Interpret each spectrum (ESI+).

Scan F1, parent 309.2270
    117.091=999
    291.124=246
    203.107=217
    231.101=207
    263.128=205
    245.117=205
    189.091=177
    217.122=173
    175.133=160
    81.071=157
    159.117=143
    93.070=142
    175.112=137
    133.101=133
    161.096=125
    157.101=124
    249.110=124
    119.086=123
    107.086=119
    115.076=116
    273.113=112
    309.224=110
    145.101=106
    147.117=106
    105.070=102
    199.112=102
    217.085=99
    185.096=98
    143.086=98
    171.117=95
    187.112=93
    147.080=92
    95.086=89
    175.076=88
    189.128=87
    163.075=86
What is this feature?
C15H33O6+; most likely C15H32O6 as [M+H]+. No structure assigned. (p = 0.97). Retention time: 5.4 min.
Peak assignments: m/z 81.071 C6H9+; m/z 93.070 C7H9+; m/z 95.086 C7H11+; m/z 105.070 C8H9+; m/z 107.086 C8H11+; m/z 115.076 C6H11O2+; m/z 117.091 C6H13O2+; m/z 119.086 C9H11+; m/z 143.086 C11H11+; m/z 145.101 C11H13+; m/z 147.080 C10H11O+; m/z 147.117 C11H15+; m/z 157.101 C12H13+; m/z 159.117 C12H15+; m/z 161.096 C11H13O+; m/z 175.133 C9H19O3+

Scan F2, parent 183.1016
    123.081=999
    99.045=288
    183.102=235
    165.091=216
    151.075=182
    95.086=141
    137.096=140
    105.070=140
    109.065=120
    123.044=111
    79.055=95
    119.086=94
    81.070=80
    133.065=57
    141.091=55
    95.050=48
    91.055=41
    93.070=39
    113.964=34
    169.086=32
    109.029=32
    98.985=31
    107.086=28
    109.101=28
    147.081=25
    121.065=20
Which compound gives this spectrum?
Composition C10H15O3+; not identified further. (p = 1.00). Retention time: 5.5 min.
Peak assignments: m/z 79.055 C6H7+; m/z 81.070 C6H9+; m/z 91.055 C7H7+; m/z 95.050 C6H7O+; m/z 95.086 C7H11+; m/z 99.045 C5H7O2+; m/z 105.070 C8H9+; m/z 109.065 C7H9O+; m/z 119.086 C9H11+; m/z 123.044 C7H7O2+; m/z 123.081 C8H11O+; m/z 133.065 C9H9O+; m/z 137.096 C9H13O+; m/z 141.091 C8H13O2+; m/z 151.075 C9H11O2+; m/z 165.091 C10H13O2+; m/z 183.102 precursor

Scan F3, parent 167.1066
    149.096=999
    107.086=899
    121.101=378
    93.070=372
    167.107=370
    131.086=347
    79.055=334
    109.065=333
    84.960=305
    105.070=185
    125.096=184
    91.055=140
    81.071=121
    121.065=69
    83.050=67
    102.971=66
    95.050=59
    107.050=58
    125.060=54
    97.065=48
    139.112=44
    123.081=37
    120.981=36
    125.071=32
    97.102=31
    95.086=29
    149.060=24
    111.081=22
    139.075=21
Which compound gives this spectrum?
Composition C10H15O2+; not identified further. May be an in-source fragment. (p = 1.00). Retention time: 4.9 min.
Peak assignments: m/z 79.055 C6H7+; m/z 81.071 C6H9+; m/z 83.050 C5H7O+; m/z 91.055 C7H7+; m/z 93.070 C7H9+; m/z 95.050 C6H7O+; m/z 97.065 C6H9O+; m/z 105.070 C8H9+; m/z 107.050 C7H7O+; m/z 107.086 C8H11+; m/z 109.065 C7H9O+; m/z 121.065 C8H9O+; m/z 125.060 C7H9O2+; m/z 125.096 C8H13O+; m/z 131.086 C10H11+; m/z 139.112 C9H15O+; m/z 149.096 C10H13O+; m/z 167.107 precursor

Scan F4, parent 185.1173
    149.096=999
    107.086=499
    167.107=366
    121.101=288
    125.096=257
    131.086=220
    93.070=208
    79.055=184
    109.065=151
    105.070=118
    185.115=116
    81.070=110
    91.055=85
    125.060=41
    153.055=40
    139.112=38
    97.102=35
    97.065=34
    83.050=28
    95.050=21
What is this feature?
Composition C10H17O3+; not identified further. (p = 1.00). Retention time: 4.9 min.
Peak assignments: m/z 79.055 C6H7+; m/z 81.070 C6H9+; m/z 91.055 C7H7+; m/z 93.070 C7H9+; m/z 105.070 C8H9+; m/z 107.086 C8H11+; m/z 109.065 C7H9O+; m/z 125.060 C7H9O2+; m/z 125.096 C8H13O+; m/z 131.086 C10H11+; m/z 149.096 C10H13O+; m/z 167.107 C10H15O2+

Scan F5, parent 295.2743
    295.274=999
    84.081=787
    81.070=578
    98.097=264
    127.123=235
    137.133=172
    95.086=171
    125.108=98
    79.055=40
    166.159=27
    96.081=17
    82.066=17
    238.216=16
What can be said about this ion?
Tentative composition C18H35N2O+. (p = 0.79). Retention time: 5.3 min.
Peak assignments: m/z 79.055 C6H7+; m/z 81.070 C6H9+; m/z 84.081 C5H10N+; m/z 95.086 C7H11+; m/z 98.097 C6H12N+; m/z 125.108 C7H13N2+; m/z 127.123 C7H15N2+; m/z 137.133 C10H17+; m/z 295.274 precursor

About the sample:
Source given for the study: environmental samples
Instrument: Q Exactive
Preparation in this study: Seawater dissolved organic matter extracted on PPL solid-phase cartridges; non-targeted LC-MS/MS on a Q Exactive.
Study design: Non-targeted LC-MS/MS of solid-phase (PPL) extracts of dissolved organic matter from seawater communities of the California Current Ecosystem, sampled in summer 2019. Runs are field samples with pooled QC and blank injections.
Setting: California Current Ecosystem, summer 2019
Extract: PPL solid-phase extraction
Material: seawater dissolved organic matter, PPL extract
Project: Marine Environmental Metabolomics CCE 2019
